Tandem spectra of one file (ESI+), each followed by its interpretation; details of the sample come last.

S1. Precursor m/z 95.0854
53.0387 6 C4H5+ (loss of C3H6)
55.0544 16 C4H7+ (loss of C3H4)
65.0385 3 C5H5+ (loss of C2H6)
67.0543 65 C5H7+ (loss of C2H4)
77.0384 3
93.0699 12
95.0855 100 precursor
-> The ion is C7H11+. Observed at 1626 s.

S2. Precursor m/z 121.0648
53.0387 4 C4H5+ (loss of C4H4O)
91.0542 17 C7H7+ (loss of CH2O)
93.0699 37 C7H9+ (loss of CO)
95.0491 22 C6H7O+ (loss of C2H2)
103.0542 17 C8H7+ (loss of H2O)
104.9481 6
105.0447 5
105.0700 4
106.9637 3
121.0647 100 precursor
-> The ion is C8H9O+. Observed at 1627 s.

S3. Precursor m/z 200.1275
74.0964 49
75.0997 23
89.0596 44 C4H9O2+
100.0756 34
114.0548 26
121.0647 52 C8H9O+ (loss of C2H9NO2)
154.0861 21 C8H12NO2+ (loss of C2H6O)
183.1016 26 C10H15O3+ (loss of NH3)
186.0238 50
200.1277 100 precursor
-> The ion is C10H18NO3+. Class: Phenol ethers. Observed at 1618 s.

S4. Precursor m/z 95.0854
53.0388 6 C4H5+ (loss of C3H6)
55.0544 13 C4H7+ (loss of C3H4)
65.0386 4 C5H5+ (loss of C2H6)
67.0542 66 C5H7+ (loss of C2H4)
93.0699 8
95.0854 100 precursor
-> The ion is C7H11+. Observed at 1638 s.

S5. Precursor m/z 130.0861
56.0496 6 C3H6N+ (loss of C3H6O2)
57.0700 3 C4H9+ (loss of C2H3NO2)
70.0650 6 C4H8N+ (loss of C2H4O2)
71.0490 5 C4H7O+ (loss of C2H5NO)
74.0963 4 C4H12N+ (loss of C2O2)
84.0443 6 C4H6NO+ (loss of C2H6O)
88.0758 8 C4H10NO+ (loss of C2H2O)
98.0600 11 C5H8NO+ (loss of CH4O)
102.0913 10 C5H12NO+ (loss of CO)
130.0862 100 precursor
-> The ion is C6H12NO2+. Observed at 1637 s.

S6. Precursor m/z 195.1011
89.0596 100
107.0854 13 C8H11+ (loss of C3H4O3)
133.0858 29
135.1166 20
149.0959 14 C10H13O+ (loss of CH2O2)
162.9685 13
163.0751 46 C10H11O2+ (loss of CH4O)
177.0906 39 C11H13O2+ (loss of H2O)
177.1271 15
195.1014 51 precursor
-> The ion is C11H15O3+. Observed at 1615 s.

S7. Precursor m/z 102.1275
56.0496 3
57.0700 2 C4H9+ (loss of C2H7N)
58.0652 10 C3H8N+ (loss of C3H8)
60.0445 2
72.0807 2 C4H10N+ (loss of C2H6)
74.0600 8
74.0964 13 C4H12N+ (loss of C2H4)
84.0444 1
85.0284 4
102.1276 100 precursor
-> Ion C6H16N+, likely [M+H]+ of C6H15N; structure open. Class: Organonitrogen compounds. Observed at 1612 s.
Chance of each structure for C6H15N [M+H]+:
- Triethylamine, CCN(CC)CC: 0.44
- other: 0.56

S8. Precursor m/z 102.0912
56.0496 5 C3H6N+ (loss of C2H6O)
57.0701 3 C4H9+ (loss of CH3NO)
58.0653 14 C3H8N+ (loss of C2H4O)
60.0445 2 C2H6NO+ (loss of C3H6)
72.0808 3 C4H10N+ (loss of CH2O)
74.0600 11 C3H8NO+ (loss of C2H4)
74.0964 18 C4H12N+ (loss of CO)
84.0445 2
85.0284 8
102.0913 100 precursor
-> The ion is C5H12NO+. Observed at 1605 s.

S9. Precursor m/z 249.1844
118.0776 11 C9H10+•
133.1012 7 C10H13+
150.0674 14 C9H10O2+•
161.0960 100 C11H13O+ (loss of C5H12O)
176.1193 9
203.1429 7 C14H19O+ (loss of C2H6O)
231.1377 10
231.1739 31 C16H23O+ (loss of H2O)
235.0139 8
249.1844 33 precursor
-> Ion formula probably C16H25O2+. Observed at 1608 s.

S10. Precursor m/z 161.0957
96.9375 4
105.0699 4 C8H9+ (loss of C3H4O)
114.9481 4
119.0854 6 C9H11+ (loss of C2H2O)
128.9635 3
132.9586 10
133.0646 43 C9H9O+ (loss of C2H4)
133.1010 5 C10H13+ (loss of CO)
146.9742 13
161.0959 100 precursor
-> The ion is C11H13O+. Observed at 1618 s.

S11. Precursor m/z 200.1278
74.0963 50
75.0997 25
89.0596 63 C4H9O2+
95.0491 21 C6H7O+
121.0646 92 C8H9O+ (loss of C2H9NO2)
154.0861 22 C8H12NO2+ (loss of C2H6O)
172.0966 20 C8H14NO3+ (loss of C2H4)
183.1018 25 C10H15O3+ (loss of NH3)
186.0235 57
200.1278 100 precursor
-> The ion is C10H18NO3+. Class: Phenol ethers. Observed at 1608 s.

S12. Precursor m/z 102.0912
56.0496 4 C3H6N+ (loss of C2H6O)
57.0700 3 C4H9+ (loss of CH3NO)
58.0653 12 C3H8N+ (loss of C2H4O)
60.0445 2 C2H6NO+ (loss of C3H6)
72.0807 3 C4H10N+ (loss of CH2O)
74.0600 13 C3H8NO+ (loss of C2H4)
74.0964 15 C4H12N+ (loss of CO)
84.0807 1 C5H10N+ (loss of H2O)
85.0284 3
102.0913 100 precursor
-> The ion is C5H12NO+. Observed at 1627 s.

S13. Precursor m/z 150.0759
56.0496 13 C3H6N+ (loss of C2H6O4)
57.0336 9 C3H5O+ (loss of C2H7NO3)
86.0600 18 C4H8NO+ (loss of CH2O2 + H2O)
90.9476 5
104.0705 50 C4H10NO2+ (loss of CH2O2)
114.0550 3
122.0811 34 C4H12NO3+ (loss of CO)
132.0654 100 C5H10NO3+ (loss of H2O)
150.0760 20 precursor
-> Ion C5H12NO4+, likely [M+H]+ of C5H11NO4; structure open. Observed at 1631 s.
Chance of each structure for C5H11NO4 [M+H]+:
- N-[1,3-dihydroxy-2-(hydroxymethyl)propan-2-yl]formamide, O=CNC(CO)(CO)CO: 0.17
- N-(2,3,4-trihydroxybutyl)formamide, O=CNCC(O)C(O)CO: 0.06
- other: 0.77

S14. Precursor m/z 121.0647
53.0388 4 C4H5+ (loss of C4H4O)
91.0542 15 C7H7+ (loss of CH2O)
93.0699 34 C7H9+ (loss of CO)
95.0491 21 C6H7O+ (loss of C2H2)
103.0542 17 C8H7+ (loss of H2O)
104.9481 5
105.0446 6
105.0698 3
106.9637 3
121.0647 100 precursor
-> The ion is C8H9O+. Observed at 1638 s.

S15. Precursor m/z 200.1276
74.0963 47
75.0997 28
89.0597 49 C4H9O2+
114.0547 19
121.0645 69 C8H9O+ (loss of C2H9NO2)
154.0854 25 C8H12NO2+ (loss of C2H6O)
172.0967 27 C8H14NO3+ (loss of C2H4)
183.1012 37 C10H15O3+ (loss of NH3)
186.0237 52
200.1278 100 precursor
-> The ion is C10H18NO3+. Class: Phenol ethers. Observed at 1629 s.

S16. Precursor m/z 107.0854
58.9428 4
65.0386 5 C5H5+ (loss of C3H6)
67.0543 3 C5H7+ (loss of C3H4)
79.0542 40 C6H7+ (loss of C2H4)
80.0494 4
91.0542 71 C7H7+ (loss of CH4)
95.0490 6
104.9480 7
105.0698 32
107.0854 100 precursor
-> The ion is C8H11+. Observed at 1637 s.
Chance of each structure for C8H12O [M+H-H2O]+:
- 2,5-dimethylcyclohexa-2,4-dien-1-ol, CC1=CC=C(C)C(O)C1: 0.07
- 1,5-dimethylcyclohexa-2,4-dien-1-ol, CC1=CC=CC(C)(O)C1: 0.06
- 1,4-dimethylcyclohexa-2,4-dien-1-ol, CC1=CCC(C)(O)C=C1: 0.05
- other: 0.82

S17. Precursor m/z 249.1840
118.0776 8
133.1012 6 C10H13+
150.0675 14 C9H10O2+•
161.0960 100 C11H13O+ (loss of C5H12O)
176.1195 10 C12H16O+•
189.1274 7 C13H17O+ (loss of C3H8O)
189.1636 5 C14H21+ (loss of C2H4O2)
231.1379 8
231.1741 28 C16H23O+ (loss of H2O)
249.1844 35 precursor
-> Ion formula probably C16H25O2+. Observed at 1632 s.

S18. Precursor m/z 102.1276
56.0496 4
57.0700 3 C4H9+ (loss of C2H7N)
58.0652 10 C3H8N+ (loss of C3H8)
60.0446 1
72.0808 2 C4H10N+ (loss of C2H6)
74.0600 10
74.0964 13 C4H12N+ (loss of C2H4)
84.0444 1
85.0283 3
102.1276 100 precursor
-> Ion C6H16N+, likely [M+H]+ of C6H15N; structure open. Class: Organonitrogen compounds. Observed at 1624 s.
Chance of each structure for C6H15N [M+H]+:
- Triethylamine, CCN(CC)CC: 0.44
- other: 0.56

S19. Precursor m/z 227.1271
85.1012 5 C6H13+
89.0597 34 C4H9O2+
91.0542 6 C7H7+
93.0698 18 C7H9+
95.0491 5 C6H7O+
95.0855 7 C7H11+
121.0647 100 C8H9O+
121.1011 6 C9H13+
165.0910 14 C10H13O2+ (loss of C2H6O2)
227.1267 9 precursor
-> Ion formula probably C12H19O4+. Observed at 1605 s.

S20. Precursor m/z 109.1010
55.0544 5 C4H7+ (loss of C4H6)
67.0543 78 C5H7+ (loss of C3H6)
72.9371 8
79.0542 9 C6H7+ (loss of C2H6)
81.0698 39 C6H9+ (loss of C2H4)
90.9477 7
91.0542 5
94.0413 12
95.0491 4
109.1011 100 precursor
-> The ion is C8H13+. Observed at 1632 s.

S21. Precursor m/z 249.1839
118.0776 9
150.0675 14 C9H10O2+•
161.0960 100 C11H13O+ (loss of C5H12O)
175.1115 7 C12H15O+ (loss of C4H10O)
176.1195 7
189.1272 8 C13H17O+ (loss of C3H8O)
203.1428 8 C14H19O+ (loss of C2H6O)
231.1376 13
231.1740 27 C16H23O+ (loss of H2O)
249.1844 36 precursor
-> Ion formula probably C16H25O2+. Observed at 1620 s.

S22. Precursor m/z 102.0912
56.0496 4 C3H6N+ (loss of C2H6O)
57.0700 4 C4H9+ (loss of CH3NO)
58.0652 15 C3H8N+ (loss of C2H4O)
60.0444 2 C2H6NO+ (loss of C3H6)
72.0807 2 C4H10N+ (loss of CH2O)
74.0600 14 C3H8NO+ (loss of C2H4)
74.0963 15 C4H12N+ (loss of CO)
84.0443 2
85.0284 5
102.0913 100 precursor
-> The ion is C5H12NO+. Observed at 1616 s.

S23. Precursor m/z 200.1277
74.0963 36
75.0996 24
89.0596 58 C4H9O2+
100.0754 17
121.0647 86 C8H9O+ (loss of C2H9NO2)
165.0908 15 C10H13O2+ (loss of H2O + NH3)
172.0963 20 C8H14NO3+ (loss of C2H4)
183.1013 35 C10H15O3+ (loss of NH3)
186.0239 52
200.1277 100 precursor
-> The ion is C10H18NO3+. Observed at 1640 s.

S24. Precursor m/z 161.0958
96.9376 5
105.0698 4 C8H9+ (loss of C3H4O)
114.9481 6
119.0855 5 C9H11+ (loss of C2H2O)
128.9636 2
132.9587 12
133.0647 41 C9H9O+ (loss of C2H4)
133.1011 4 C10H13+ (loss of CO)
146.9743 16
161.0960 100 precursor
-> The ion is C11H13O+. Observed at 1607 s.

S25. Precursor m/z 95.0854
53.0387 7 C4H5+ (loss of C3H6)
55.0544 11 C4H7+ (loss of C3H4)
65.0386 4 C5H5+ (loss of C2H6)
67.0543 67 C5H7+ (loss of C2H4)
77.0384 2
93.0698 11
95.0855 100 precursor
-> The ion is C7H11+. Observed at 1614 s.

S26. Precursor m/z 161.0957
96.9376 4
105.0699 4 C8H9+ (loss of C3H4O)
114.9480 5
119.0855 5 C9H11+ (loss of C2H2O)
132.9586 10
133.0647 41 C9H9O+ (loss of C2H4)
133.1010 5 C10H13+ (loss of CO)
143.0854 2 C11H11+ (loss of H2O)
146.9742 13
161.0959 100 precursor
-> The ion is C11H13O+. Observed at 1629 s.

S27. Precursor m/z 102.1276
56.0496 3
57.0700 2 C4H9+ (loss of C2H7N)
58.0652 10 C3H8N+ (loss of C3H8)
60.0444 1
72.0808 2 C4H10N+ (loss of C2H6)
74.0600 10
74.0963 13 C4H12N+ (loss of C2H4)
84.0807 1
85.0284 3
102.1276 100 precursor
-> Ion C6H16N+, likely [M+H]+ of C6H15N; structure open. Class: Organonitrogen compounds. Observed at 1635 s.
Chance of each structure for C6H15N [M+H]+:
- Triethylamine, CCN(CC)CC: 0.44
- other: 0.56

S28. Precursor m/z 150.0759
56.0496 13 C3H6N+ (loss of C2H6O4)
57.0336 10 C3H5O+ (loss of C2H7NO3)
86.0600 16 C4H8NO+ (loss of CH2O2 + H2O)
104.0705 50 C4H10NO2+ (loss of CH2O2)
122.0811 36 C4H12NO3+ (loss of CO)
132.0654 100 C5H10NO3+ (loss of H2O)
150.0761 17 precursor
-> Ion C5H12NO4+, likely [M+H]+ of C5H11NO4; structure open. Observed at 1621 s.
Chance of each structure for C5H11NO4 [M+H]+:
- N-[1,3-dihydroxy-2-(hydroxymethyl)propan-2-yl]formamide, O=CNC(CO)(CO)CO: 0.17
- N-(2,3,4-trihydroxybutyl)formamide, O=CNCC(O)C(O)CO: 0.06
- other: 0.77

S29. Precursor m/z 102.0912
56.0496 4 C3H6N+ (loss of C2H6O)
57.0700 3 C4H9+ (loss of CH3NO)
58.0652 14 C3H8N+ (loss of C2H4O)
60.0445 2 C2H6NO+ (loss of C3H6)
72.0807 3 C4H10N+ (loss of CH2O)
74.0600 12 C3H8NO+ (loss of C2H4)
74.0963 17 C4H12N+ (loss of CO)
84.0443 1
85.0283 3
102.0913 100 precursor
-> The ion is C5H12NO+. Observed at 1638 s.

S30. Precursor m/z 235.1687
133.1010 6 C10H13+
147.1165 7 C11H15+ (loss of C4H8O2)
175.1115 8 C12H15O+ (loss of C3H8O)
175.1480 8 C13H19+ (loss of C2H4O2)
179.1065 13 C11H15O2+ (loss of C4H8)
189.1272 13 C13H17O+ (loss of C2H6O)
217.0856 8
217.1221 13
217.1583 8 C15H21O+ (loss of H2O)
235.1688 100 precursor
-> The ion is C15H23O2+. Observed at 1614 s.

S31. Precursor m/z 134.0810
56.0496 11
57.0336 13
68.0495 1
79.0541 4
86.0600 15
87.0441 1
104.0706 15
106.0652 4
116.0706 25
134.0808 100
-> Unknown. Observed at 1606 s.

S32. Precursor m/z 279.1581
57.0701 19 C4H9+
149.0232 100 C8H5O3+
208.8830 15
223.0750 20
226.8933 24
233.1533 21 C15H21O2+ (loss of CH2O2)
243.1376 15 C16H19O2+ (loss of 2 H2O)
254.8875 23
261.1485 28 C16H21O3+ (loss of H2O)
279.1573 37 precursor
-> The ion is C16H23O4+. Class: Benzene and substituted derivatives. Observed at 1619 s.
Chance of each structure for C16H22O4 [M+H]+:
- Diisobutyl phthalate, CC(C)COC(=O)c1ccccc1C(=O)OCC(C)C: 0.07
- Octyl hydrogen phthalate, CCCCCCCCOC(=O)c1ccccc1C(=O)O: 0.03
- Dibutyl phthalate, CCCCOC(=O)c1ccccc1C(=O)OCCCC: 0.03
- other: 0.87

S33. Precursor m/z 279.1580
57.0701 23 C4H9+
149.0232 100 C8H5O3+
208.8832 17
219.1376 8 C14H19O2+ (loss of C2H4O2)
223.0755 21
226.8934 41
236.8773 15
254.8878 20
261.1476 13 C16H21O3+ (loss of H2O)
279.1570 32 precursor
-> The ion is C16H23O4+. Class: Benzene and substituted derivatives. Observed at 1606 s.
Chance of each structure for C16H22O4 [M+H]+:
- Dibutyl phthalate, CCCCOC(=O)c1ccccc1C(=O)OCCCC: 0.25
- Diisobutyl phthalate, CC(C)COC(=O)c1ccccc1C(=O)OCC(C)C: 0.07
- 2-Methyl butyl propyl phthalate, CCCOC(=O)c1ccccc1C(=O)OCC(C)CC: 0.05
- other: 0.63

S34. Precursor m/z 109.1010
55.0544 4 C4H7+ (loss of C4H6)
67.0542 75 C5H7+ (loss of C3H6)
72.9371 10
79.0542 10 C6H7+ (loss of C2H6)
81.0698 38 C6H9+ (loss of C2H4)
90.9476 4
91.0541 4
94.0413 12
95.0490 4
109.1010 100 precursor
-> The ion is C8H13+. Observed at 1614 s.

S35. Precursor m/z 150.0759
56.0496 13 C3H6N+ (loss of C2H6O4)
57.0336 9 C3H5O+ (loss of C2H7NO3)
86.0600 17 C4H8NO+ (loss of CH2O2 + H2O)
104.0705 48 C4H10NO2+ (loss of CH2O2)
122.0811 34 C4H12NO3+ (loss of CO)
132.0654 100 C5H10NO3+ (loss of H2O)
150.0760 18 precursor
-> Ion C5H12NO4+, likely [M+H]+ of C5H11NO4; structure open. Observed at 1610 s.
Chance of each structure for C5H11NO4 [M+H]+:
- N-[1,3-dihydroxy-2-(hydroxymethyl)propan-2-yl]formamide, O=CNC(CO)(CO)CO: 0.17
- N-(2,3,4-trihydroxybutyl)formamide, O=CNCC(O)C(O)CO: 0.06
- other: 0.77

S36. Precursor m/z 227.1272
89.0596 39 C4H9O2+
91.0542 8 C7H7+
93.0698 20 C7H9+
95.0855 9 C7H11+
121.0647 100 C8H9O+
121.1011 9 C9H13+
135.1168 9 C10H15+ (loss of C2H4O4)
149.1325 8 C11H17+ (loss of CH2O4)
165.0910 14 C10H13O2+ (loss of C2H6O2)
227.1266 8 precursor
-> Ion formula probably C12H19O4+. Observed at 1631 s.

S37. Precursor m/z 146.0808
57.0336 8 C3H5O+ (loss of C3H7NO2)
72.0442 5 C3H6NO+ (loss of C3H6O2)
82.0649 5 C5H8N+ (loss of CH2O2 + H2O)
98.0600 20 C5H8NO+ (loss of CH4O2)
100.0755 8 C5H10NO+ (loss of CH2O2)
110.0600 4 C6H8NO+ (loss of 2 H2O)
118.0649 8
128.0706 23 C6H10NO2+ (loss of H2O)
131.9744 4
146.0810 100 precursor
-> The ion is C6H12NO3+. Observed at 1624 s.

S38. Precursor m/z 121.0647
53.0388 4 C4H5+ (loss of C4H4O)
91.0541 15 C7H7+ (loss of CH2O)
93.0698 35 C7H9+ (loss of CO)
95.0491 22 C6H7O+ (loss of C2H2)
103.0541 16 C8H7+ (loss of H2O)
104.9480 7
105.0447 6
105.0698 4
106.9636 5
121.0646 100 precursor
-> The ion is C8H9O+. Observed at 1616 s.

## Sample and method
Instrument: Q Exactive HF
Preparation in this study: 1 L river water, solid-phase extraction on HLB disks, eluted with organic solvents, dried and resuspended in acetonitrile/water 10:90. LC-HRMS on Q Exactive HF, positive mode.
Setting: river, Luxembourg monitoring
Material: river surface water
Method: LC-HRMS Q Exactive HF, positive mode
Extract: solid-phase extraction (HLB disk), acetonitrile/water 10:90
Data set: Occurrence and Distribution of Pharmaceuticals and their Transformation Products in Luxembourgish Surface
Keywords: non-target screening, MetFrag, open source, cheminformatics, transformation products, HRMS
